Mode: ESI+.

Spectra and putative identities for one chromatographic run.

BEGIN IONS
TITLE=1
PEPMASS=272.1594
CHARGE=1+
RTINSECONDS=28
70.0655 999 C4H8N+
86.0966 549 C5H12N+
127.0866 439 C6H11N2O+
84.0810 418 C5H10N+
72.0811 409 C4H10N+
175.1190 291
155.0816 239 C7H11N2O2+
116.0706 220 C5H10NO2+
159.0277 194 C4H5N3O4+•
272.1583 193 C12H22N3O4+ (precursor)
129.1022 191 C6H13N2O+
130.0864 189 C6H12NO2+
114.0663 160 C4H8N3O+
84.0445 147 C4H6NO+
173.0921 126 C7H13N2O3+ (loss of C5H9NO)
210.0880 115 C9H12N3O3+ (loss of C3H10O)
215.1391 110 C10H19N2O3+ (loss of C2H3NO)
147.1130 109 C6H15N2O2+
240.0993 98
127.0389 94 C6H7O3+
184.1082 77 C8H14N3O2+ (loss of C4H8O2)
209.0926 71 C10H13N2O3+ (loss of C2H9NO)
END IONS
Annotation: Likely formula C12H21N3O4 ([M+H]+, ion C12H22N3O4+).

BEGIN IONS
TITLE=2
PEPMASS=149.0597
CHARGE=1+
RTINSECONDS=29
103.0543 999 C8H7+ (loss of CH2O2)
107.0492 521 C7H7O+ (loss of C2H2O)
79.0544 402 C6H7+ (loss of C3H2O2)
84.0445 124
131.0492 112 C9H7O+ (loss of H2O)
93.0700 104 C7H9+ (loss of C2O2)
121.0649 70 C8H9O+ (loss of CO)
149.0599 57 C9H9O2+ (precursor)
102.0550 47
104.0585 36
130.0500 34
91.0544 30
95.0492 22
105.0700 22
56.0500 22
122.0193 21
END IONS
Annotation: The ion is C9H9O2+. Possibly formed in the source.

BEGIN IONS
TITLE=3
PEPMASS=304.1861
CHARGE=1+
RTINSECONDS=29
86.0966 999 C5H12N+
157.1337 658 C8H17N2O+
187.1441 293 C9H19N2O2+
70.0655 214 C4H8N+
185.1286 192 C9H17N2O2+
110.0713 181 C5H8N3+
143.1180 159 C7H15N2O+
201.1236 149 C9H17N2O3+
72.0811 145 C4H10N+
84.0809 120 C5H10N+
173.0923 118 C7H13N2O3+
127.0866 112 C6H11N2O+
120.0656 78 C4H10NO3+
74.0603 70 C3H8NO+
215.1393 64 C10H19N2O3+ (loss of C3H7NO2)
155.0821 56 C7H11N2O2+
84.0447 54 C4H6NO+
286.1759 52 C13H24N3O4+ (loss of H2O)
129.1023 49 C6H13N2O+
118.0862 47 C5H12NO2+
130.0865 46 C6H12NO2+
159.0771 43 C6H11N2O3+
END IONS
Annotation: Likely formula C13H25N3O5 ([M+H]+, ion C13H26N3O5+). Likely class: Polypeptides.
Possible structures for C13H25N3O5 [M+H]+ (probability): Ile-Ala-Thr, CCC(C)C(N)C(=O)NC(C)C(=O)NC(C(=O)O)C(C)O 0.24; Leu-Ala-Thr, CC(C)CC(N)C(=O)NC(C)C(=O)NC(C(=O)O)C(C)O 0.06; not listed 0.70

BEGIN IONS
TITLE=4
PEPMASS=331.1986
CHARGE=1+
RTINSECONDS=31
86.0966 999 C5H12N+
157.1338 351 C8H17N2O+
70.0655 277 C4H8N+
197.1286 252 C10H17N2O2+
72.0811 192 C4H10N+
196.1446 190 C10H18N3O+
84.0809 181 C5H10N+
90.0551 175 C3H8NO2+
185.1285 145 C9H17N2O2+
129.1022 134 C6H13N2O+
84.0446 125 C4H6NO+
148.0604 104 C5H10NO4+
129.0658 102 C5H9N2O2+
130.0865 94 C6H12NO2+
143.0817 83 C6H11N2O2+
147.1127 82 C6H15N2O2+
215.1402 81 C10H19N2O3+
313.1859 79 C14H25N4O4+ (loss of H2O)
225.1235 77 C11H17N2O3+
242.1507 69 C11H20N3O3+ (loss of C3H7NO2)
102.0552 68 C4H8NO2+
189.1232 67 C8H17N2O3+
END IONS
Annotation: Likely formula C14H26N4O5 ([M+H]+, ion C14H27N4O5+).
Possible structures for C14H26N4O5 [M+H]+ (probability): Gln-Leu-Ala, CC(C)CC(NC(=O)C(N)CCC(N)=O)C(=O)NC(C)C(=O)O 0.12; Gln-Ile-Ala, CCC(C)C(NC(=O)C(N)CCC(N)=O)C(=O)NC(C)C(=O)O 0.05; not listed 0.83

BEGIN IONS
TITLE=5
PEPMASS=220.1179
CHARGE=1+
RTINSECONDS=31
90.0550 999 C3H8NO2+
202.1075 310 C9H16NO4+ (loss of H2O)
220.1183 274 C9H18NO5+ (precursor)
184.0970 237 C9H14NO3+ (loss of 2 H2O)
116.0343 151 C4H6NO3+ (*C(=O)NCCC(=O)O)
124.0758 134 C7H10NO+ (loss of C2H8O4)
60.0449 132
86.0966 117 C5H12N+
132.1020 112
98.0237 86 C4H4NO2+
72.0447 84 C3H6NO+
103.0754 83 C5H11O2+ (*C(O)C(C)(C)CO)
85.0649 74 C5H9O+
173.1287 72
142.0864 70 C7H12NO2+ (loss of C2H6O3)
95.0492 40 C6H7O+
69.0702 38 C5H9+
174.1126 29 C8H16NO3+ (loss of CH2O2)
166.0863 29 C9H12NO2+ (loss of 3 H2O)
59.0496 27 C3H7O+
57.0704 26 C4H9+
67.0546 22 C5H7+
END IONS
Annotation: Putatively pantothenic acid (C9H17NO5, [M+H]+): OC(=O)CCNC(=O)C(O)C(C)(C)CO. Class: Organic oxygen compounds > Organooxygen compounds.

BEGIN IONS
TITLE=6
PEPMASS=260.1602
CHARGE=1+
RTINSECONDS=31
86.0966 999 C5H12N+
197.1286 476 C10H17N2O2+ (loss of CH5NO2)
242.1502 469 C11H20N3O3+ (loss of H2O)
143.1180 305 C7H15N2O+
84.0446 273 C4H6NO+
84.0809 235 C5H10N+
132.1020 218 C6H14NO2+
83.0606 201 C4H7N2+
243.1336 196 C11H19N2O4+ (loss of NH3)
147.1129 171 C6H15N2O2+
129.1023 163 C6H13N2O+
129.0660 131 C5H9N2O2+
130.0865 130 C6H12NO2+
196.1451 103 C10H18N3O+ (loss of CH2O2 + H2O)
171.1129 91 C8H15N2O2+ (loss of C3H7NO2)
260.1599 87 C11H22N3O4+ (precursor)
147.0767 77 C5H11N2O3+
157.1337 67 C8H17N2O+
72.0811 63 C4H10N+
228.1344 58 C10H18N3O3+ (loss of CH4O)
120.0808 43 C8H10N+
101.0711 43 C4H9N2O+
END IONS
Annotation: Likely formula C11H21N3O4 ([M+H]+, ion C11H22N3O4+). Likely class: Carboxylic acids and derivatives.
Possible structures for C11H21N3O4 [M+H]+ (probability): Gln-Ile, CCC(C)C(NC(=O)C(N)CCC(N)=O)C(=O)O 0.10; Gln-Leu, CC(C)CC(NC(=O)C(N)CCC(N)=O)C(=O)O 0.06; not listed 0.84

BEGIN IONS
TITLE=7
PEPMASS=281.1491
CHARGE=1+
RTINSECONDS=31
72.0811 999 C4H10N+
281.1494 579 C14H21N2O4+ (precursor)
182.0813 175 C9H12NO3+ (loss of C5H9NO)
235.1441 129 C13H19N2O2+ (loss of CH2O2)
136.0758 103 C8H10NO+
120.0809 81
165.0548 71 C9H9O3+
86.0966 67
84.0810 64
55.0548 52 C4H7+
134.0601 51
60.0813 45
123.0793 36
176.0708 26
195.1129 26
130.0865 25
70.0655 24
87.0442 24
129.1025 22
END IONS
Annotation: Level 3: C14H20N2O4 | [M+H]+ | Val-Tyr or isomer | CC(C)C(N)C(=O)NC(Cc1ccc(O)cc1)C(=O)O. Belongs to Organic acids and derivatives > Carboxylic acids and derivatives.

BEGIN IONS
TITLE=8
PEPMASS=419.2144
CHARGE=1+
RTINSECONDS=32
86.0966 999 C5H12N+
201.0871 319 C8H13N2O4+
173.0923 279 C7H13N2O3+
72.0811 252 C4H10N+
219.1340 214 C9H19N2O4+
84.0809 149 C5H10N+
110.0712 143 C5H8N3+
70.0654 142 C4H8N+
102.0552 139 C4H8NO2+
120.0807 108 C8H10N+
157.1337 96 C8H17N2O+
74.0604 95 C3H8NO+
155.0812 87 C7H11N2O2+
175.1191 87 C6H15N4O2+
84.0446 75 C4H6NO+
147.1133 73 C6H15N2O2+
201.1231 69 C9H17N2O3+
187.1078 58 C8H15N2O3+
101.0711 57 C4H9N2O+
129.1023 55 C6H13N2O+
116.0707 54 C5H10NO2+
130.0864 51 C6H12NO2+
END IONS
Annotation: Likely formula C17H30N4O8 ([M+H]+, ion C17H31N4O8+). Likely class: Polypeptides.

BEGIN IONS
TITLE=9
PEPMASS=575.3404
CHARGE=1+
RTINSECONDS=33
86.0966 999 C5H12N+
229.1185 805 C10H17N2O4+
72.0811 778 C4H10N+
129.1023 750 C6H13N2O+
234.1450 716 C9H20N3O4+
201.1235 710 C9H17N2O3+
575.3428 549 C25H47N6O9+ (precursor)
84.0809 431 C5H10N+
147.1129 413 C6H15N2O2+
130.0863 268 C6H12NO2+
216.1344 224 C9H18N3O3+
347.2303 215
70.0654 160 C4H8N+
102.0550 152 C4H8NO2+
215.1396 87 C10H19N2O3+
183.1133 86 C9H15N2O2+
171.1129 80 C8H15N2O2+
173.1292 49 C8H17N2O2+
84.0447 49 C4H6NO+
197.1289 45 C10H17N2O2+
200.1396 36
155.1181 34
END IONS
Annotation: Likely formula C25H46N6O9 ([M+H]+, ion C25H47N6O9+). Likely class: Carboxylic acids and derivatives.
Possible structures for C25H46N6O9 [M+H]+ (probability): CCC(C)C(NC(=O)C(CCC(=O)O)NC(=O)C(N)C(C)C)C(=O)NC(CO)C(=O)NC(CCCCN)C(=O)O (in silico) 0.13; not listed 0.87

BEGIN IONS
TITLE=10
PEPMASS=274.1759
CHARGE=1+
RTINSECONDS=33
86.0965 999 C5H12N+
157.1337 854 C8H17N2O+
185.1286 260 C9H17N2O2+ (loss of C3H7NO2)
84.0809 77 C5H10N+
72.0811 77 C4H10N+
157.0434 66
203.1389 54 C9H19N2O3+ (loss of C3H5NO)
70.0654 41 C4H8N+
175.1194 39
158.1371 36
120.0810 34
87.0997 33
161.0925 28
130.0865 27
116.0709 26
129.1024 26
171.0763 23
END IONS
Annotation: Likely formula C12H23N3O4 ([M+H]+, ion C12H24N3O4+). Likely class: Polypeptides.
Possible structures for C12H23N3O4 [M+H]+ (probability): Ile-Ala-Ala, CCC(C)C(N)C(=O)NC(C)C(=O)NC(C)C(=O)O 0.15; Leu-Ala-Ala, CC(C)CC(N)C(=O)NC(C)C(=O)NC(C)C(=O)O 0.11; not listed 0.74

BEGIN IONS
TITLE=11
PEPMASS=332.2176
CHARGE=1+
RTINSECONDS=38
86.0966 999 C5H12N+
185.1652 342 C10H21N2O+
72.0811 247 C4H10N+
215.1394 179 C10H19N2O3+
213.1601 119 C11H21N2O2+
84.0809 108 C5H10N+
201.0870 101 C8H13N2O4+
243.1340 86 C11H19N2O4+ (loss of C4H11NO)
90.0550 67 C3H8NO2+
197.1293 65 C10H17N2O2+
149.0604 55 C9H9O2+
102.0550 54 C4H8NO2+
84.0445 52 C4H6NO+
70.0657 38
129.1021 38
87.1000 38
157.1341 37
201.1233 29
147.1127 23
159.0917 22
114.0663 21
287.1146 21
END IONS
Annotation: Likely formula C15H29N3O5 ([M+H]+, ion C15H30N3O5+).

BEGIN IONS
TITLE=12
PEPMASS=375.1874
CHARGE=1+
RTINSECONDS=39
86.0965 999 C5H12N+
72.0811 415 C4H10N+
84.0809 310 C5H10N+
70.0654 240 C4H8N+
84.0446 239 C4H6NO+
129.1022 179 C6H13N2O+
244.0933 145 C9H14N3O5+
159.1133 123 C7H15N2O2+
143.1180 122 C7H15N2O+
130.0864 122 C6H12NO2+
226.0826 117 C9H12N3O4+
102.0551 116 C4H8NO2+
201.1235 112 C9H17N2O3+
132.1023 111 C6H14NO2+
133.0609 110 C4H9N2O3+
87.0555 107 C3H7N2O+
187.1076 91 C8H15N2O3+
173.0922 88 C7H13N2O3+
294.1468 87
216.0990 73
147.1131 51 C6H15N2O2+
187.0717 49 C7H11N2O4+
END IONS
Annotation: The ion is C15H27N4O7+. Another ion of the same compound would help confirm this.

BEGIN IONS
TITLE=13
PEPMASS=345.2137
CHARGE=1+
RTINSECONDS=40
86.0966 999 C5H12N+
72.0811 738 C4H10N+
182.1290 385 C9H16N3O+
118.0863 383 C5H12NO2+
183.1130 338 C9H15N2O2+
70.0655 296 C4H8N+
84.0810 216 C5H10N+
157.1334 186 C8H17N2O+
200.1399 178 C9H18N3O2+
129.1023 173 C6H13N2O+
116.0706 153 C5H10NO2+
185.1654 150 C10H21N2O+
327.2055 146
210.1238 141 C10H16N3O2+
231.0982 133 C9H15N2O5+
84.0446 113 C4H6NO+
161.0924 98 C6H13N2O3+
83.0606 87 C4H7N2+
185.1287 82 C9H17N2O2+
147.1133 75 C6H15N2O2+
110.0714 72 C5H8N3+
130.0862 71 C6H12NO2+
END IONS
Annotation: Likely formula C15H28N4O5 ([M+H]+, ion C15H29N4O5+).

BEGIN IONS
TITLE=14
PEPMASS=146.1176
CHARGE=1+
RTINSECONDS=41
86.0966 999 C5H12N+ (loss of C2H4O2)
72.0811 136 C4H10N+ (loss of C3H6O2)
122.0193 103
84.0809 63 C5H10N+ (loss of C2H6O2)
69.0703 62 C5H9+ (loss of C2H7NO2)
112.1121 35
123.9644 33
146.1176 28 C7H16NO2+ (precursor)
87.0999 28
130.0866 25
100.1121 23
129.1387 20
END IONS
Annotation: The ion is C7H16NO2+. Likely class: Carboxylic acids and derivatives.

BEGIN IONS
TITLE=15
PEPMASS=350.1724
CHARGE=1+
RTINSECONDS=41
70.0655 999 C4H8N+
86.0966 441 C5H12N+
84.0810 319 C5H10N+
141.1023 272 C7H13N2O+
279.1337 211 C14H19N2O4+ (loss of C3H5NO)
116.0708 199 C5H10NO2+
136.0760 193 C8H10NO+
350.1695 187 C17H24N3O5+ (precursor)
169.0971 177 C8H13N2O2+
110.0716 155 C5H8N3+
72.0811 150 C4H10N+
169.1335 71 C9H17N2O+
207.1136 70 C11H15N2O2+
130.0867 68 C6H12NO2+
227.2011 66
231.1349 60 C10H19N2O4+
84.0447 55 C4H6NO+
172.1154 53
143.1187 51 C7H15N2O+
217.1363 46
129.1018 45 C6H13N2O+
128.0704 44 C6H10NO2+
END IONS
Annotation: Likely formula C17H23N3O5 ([M+H]+, ion C17H24N3O5+).
Possible structures for C17H23N3O5 [M+H]+ (probability): Ala-Pro-Tyr, CC(N)C(=O)N1CCCC1C(=O)NC(Cc1ccc(O)cc1)C(=O)O 0.10; not listed 0.90

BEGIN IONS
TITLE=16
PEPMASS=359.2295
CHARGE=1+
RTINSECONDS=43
86.0966 999 C5H12N+
72.0811 712 C4H10N+
185.1650 260 C10H21N2O+
143.1181 237 C7H15N2O+
199.1804 231 C11H23N2O+
84.0810 230 C5H10N+
129.1025 191 C6H13N2O+
70.0655 166 C4H8N+
171.1125 164 C8H15N2O2+
189.1231 160 C8H17N2O3+
114.0666 144 C4H8N3O+
213.1597 138 C11H21N2O2+
147.0766 125 C5H11N2O3+
133.0607 113 C4H9N2O3+
110.0715 98 C5H8N3+
87.0554 80 C3H7N2O+
130.0499 78 C5H8NO3+
147.1129 77 C6H15N2O2+
130.0865 76 C6H12NO2+
227.1758 69 C12H23N2O2+
195.0883 67 C8H11N4O2+
245.1138 67 C10H17N2O5+
END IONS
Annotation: Likely formula C16H30N4O5 ([M+H]+, ion C16H31N4O5+). Likely class: Polypeptides.

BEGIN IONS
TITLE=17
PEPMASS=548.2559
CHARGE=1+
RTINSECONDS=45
86.0965 999 C5H12N+
201.0872 723 C8H13N2O4+
173.0918 486 C7H13N2O3+
235.0927 427 C8H15N2O6+
201.1236 254 C9H17N2O3+
148.0605 230 C5H10NO4+
102.0548 100 C4H8NO2+
72.0811 92 C4H10N+
110.0713 90 C5H8N3+
155.0816 88 C7H11N2O2+
173.1295 87 C8H17N2O2+
348.1794 72
314.1690 72
60.0447 69 C2H6NO+
84.0445 62 C4H6NO+
202.0907 60
330.1675 58
70.0654 50 C4H8N+
217.0819 49 C8H13N2O5+
56.0627 41
END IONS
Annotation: Likely formula C22H37N5O11 ([M+H]+, ion C22H38N5O11+). Likely class: Polypeptides.

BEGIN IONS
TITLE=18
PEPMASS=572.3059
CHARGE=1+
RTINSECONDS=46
101.0711 999 C4H9N2O+
84.0446 490 C4H6NO+
70.0655 471 C4H8N+
147.0764 354 C5H11N2O3+
157.0976 212 C7H13N2O2+
226.1196 114 C10H16N3O3+
130.0498 88 C5H8NO3+
313.1517 85 C13H21N4O5+
426.2339 72 C19H32N5O6+
214.1552 63 C10H20N3O2+
115.0862 63 C5H11N2O+
196.1450 62 C10H18N3O+
185.0920 62 C8H13N2O3+
466.3531 60
167.0814 59 C8H11N2O2+
370.2108 59
198.1455 57 C7H16N7+
86.0966 56 C5H12N+
572.3071 55 C24H42N7O9+ (precursor)
173.9994 49
END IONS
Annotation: Likely formula C24H41N7O9 ([M+H]+, ion C24H42N7O9+). Likely class: Polypeptides.

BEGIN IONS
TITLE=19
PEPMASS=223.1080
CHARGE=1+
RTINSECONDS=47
120.0809 999 C8H10N+ phenylalanine immonium
166.0864 532 C9H12NO2+ (*NC(Cc1ccccc1)C(=O)O)
177.1024 193 C10H13N2O+ (loss of CH2O2)
121.0841 29
155.9748 27
223.1082 26 C11H15N2O3+ (precursor)
146.0635 25
86.0966 24
167.0899 24
131.0494 23 C9H7O+ (loss of C2H8N2O2)
END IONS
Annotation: [M+H]+ of Glycyl-L-phenylalanine (C11H14N2O3); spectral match. NCC(=O)NC(Cc1ccccc1)C(=O)O. Class: Carboxylic acids and derivatives.

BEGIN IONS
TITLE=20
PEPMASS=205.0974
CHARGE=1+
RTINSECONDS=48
188.0707 999 C11H10NO2+ (loss of NH3)
146.0601 820 C9H8NO+ (loss of C2H5NO)
144.0809 137 C10H10N+ (loss of CH3NO2)
159.0918 88 C10H11N2+ (loss of CH2O2)
118.0651 86 C8H8N+ (loss of C3H5NO2)
189.0740 57
170.0601 46 C11H8NO+ (loss of H2O + NH3)
132.0808 44 C9H10N+ (loss of C2H3NO2)
147.0635 39
120.0809 22
END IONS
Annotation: Putatively Tryptophan (C11H12N2O2, [M+H]+): NC(Cc1c[nH]c2ccccc12)C(=O)O Ambiguous: O=C(O)CNCc1c[nH]c2ccccc12 fits too. Class: Organoheterocyclic compounds > Indoles and derivatives.

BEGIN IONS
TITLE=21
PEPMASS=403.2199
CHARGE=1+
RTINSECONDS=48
86.0965 999 C5H12N+
72.0811 446 C4H10N+
201.0861 326
173.0925 299 C7H13N2O3+
203.1385 232 C9H19N2O3+
215.1027 159 C9H15N2O4+
157.1339 141 C8H17N2O+
84.0811 128 C5H10N+
189.1234 124 C8H17N2O3+
102.0545 108 C4H8NO2+
155.0815 69 C7H11N2O2+
187.1078 67 C8H15N2O3+
70.0654 55 C4H8N+
169.0980 53 C8H13N2O2+
129.1020 46 C6H13N2O+
74.0605 46 C3H8NO+
197.1284 46 C10H17N2O2+
200.1036 46 C8H14N3O3+
143.1182 45 C7H15N2O+
88.0394 44 C3H6NO2+
110.0716 41 C5H8N3+
84.0444 40 C4H6NO+
END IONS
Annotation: Likely formula C17H30N4O7 ([M+H]+, ion C17H31N4O7+).

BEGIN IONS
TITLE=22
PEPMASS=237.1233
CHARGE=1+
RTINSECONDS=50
166.0864 999 C9H12NO2+ (loss of C3H5NO)
120.0808 936 C8H10N+
220.1333 192
192.0655 132 C10H10NO3+ (loss of C2H7N)
72.0811 122 C4H10N+
149.0598 117 C9H9O2+ (loss of C3H8N2O)
192.1017 88 C11H14NO2+ (loss of CH3NO)
86.0966 71 C5H12N+
191.1180 63 C11H15N2O+ (loss of CH2O2)
167.0898 52
132.0809 50 C9H10N+
237.1231 46 C12H17N2O3+ (precursor)
121.0845 42
84.0809 31
121.0649 27
131.0494 26
172.9428 25
142.0498 22
137.0599 21
END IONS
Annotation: The ion is C12H17N2O3+. Likely class: Carboxylic acids and derivatives.
Possible structures for C12H16N2O3 [M+H]+ (probability): Ala-phe, CC(N)C(=O)NC(Cc1ccccc1)C(=O)O 0.29; 2-(ethylcarbamoylamino)-3-phenylpropanoic acid, CCNC(=O)NC(Cc1ccccc1)C(=O)O 0.08; beta-Ala-Phe, NCCC(=O)NC(Cc1ccccc1)C(=O)O 0.03; not listed 0.60

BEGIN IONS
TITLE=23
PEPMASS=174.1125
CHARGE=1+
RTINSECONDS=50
100.0757 999 C5H10NO+ (loss of C3H6O2)
157.0762 310
70.0655 251 C4H8N+
150.0145 210
174.1125 191 C8H16NO3+ (precursor)
118.0653 170
72.0811 161 C4H10N+
116.0707 155 C5H10NO2+ (loss of C3H6O)
86.0969 83 C5H12N+ (loss of C3H4O3)
130.0396 82
122.0191 81
130.0652 74
60.0562 73
84.0809 69 C5H10N+ (loss of C3H6O3)
87.0443 68 C4H7O2+ (loss of C4H9NO)
130.0976 64
151.9382 62
158.0601 61
92.9498 52
128.1072 49 C7H14NO+ (loss of CH2O2)
156.1025 46 C8H14NO2+ (loss of H2O)
86.0604 44 C4H8NO+ (loss of C4H8O2)
END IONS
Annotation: Likely formula C8H15NO3 ([M+H]+, ion C8H16NO3+).

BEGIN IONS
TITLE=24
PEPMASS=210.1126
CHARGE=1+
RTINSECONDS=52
210.1120 999 C11H16NO3+ (precursor)
120.0809 457 C8H10N+ (loss of C3H6O3)
70.0656 296 C4H8N+
87.0441 242 C4H7O2+
124.0759 219 C7H10NO+ (loss of C4H6O2)
84.0810 208 C5H10N+
192.1024 205 C11H14NO2+ (loss of H2O)
151.0396 115 C8H7O3+ (loss of C3H9N)
193.1339 86
175.1203 83
186.9669 80
164.1072 79 C10H14NO+ (loss of CH2O2)
123.0445 75 C7H7O2+ (loss of C4H9NO)
165.0546 70 C9H9O3+ (loss of C2H7N)
86.0966 62 C5H12N+
96.1017 59
148.1132 58
136.0767 54 C8H10NO+ (loss of C3H6O2)
110.0599 53 C6H8NO+
56.9652 51
95.1157 49
END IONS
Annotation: The ion is C11H16NO3+.

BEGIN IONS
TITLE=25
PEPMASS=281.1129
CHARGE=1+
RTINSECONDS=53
120.0809 999 C8H10N+
166.0864 740 C9H12NO2+
88.0395 308 C3H6NO2+
200.0707 298 C12H10NO2+ (loss of CH7NO3)
72.0811 281
175.0865 273 C10H11N2O+
235.1075 185 C12H15N2O3+ (loss of CH2O2)
86.0965 181
84.0809 178
221.0929 153 C11H13N2O3+ (loss of C2H4O2)
246.0760 120 C13H12NO4+ (loss of H2O + NH3)
129.1025 71
130.0863 68
172.0756 68 C11H10NO+
91.0542 67 C7H7+
263.1027 63 C13H15N2O4+ (loss of H2O)
136.0761 38
131.0494 37 C9H7O+
70.0654 36
87.0443 36
235.1445 33
195.1133 31
END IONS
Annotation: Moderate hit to Asp-Phe, c1(CC(N=C(O)C(N)CC(=O)O)C(=O)O)ccccc1; C13H16N2O5 as [M+H]+. The formula is firmer than the structure. (Carboxylic acids and derivatives)
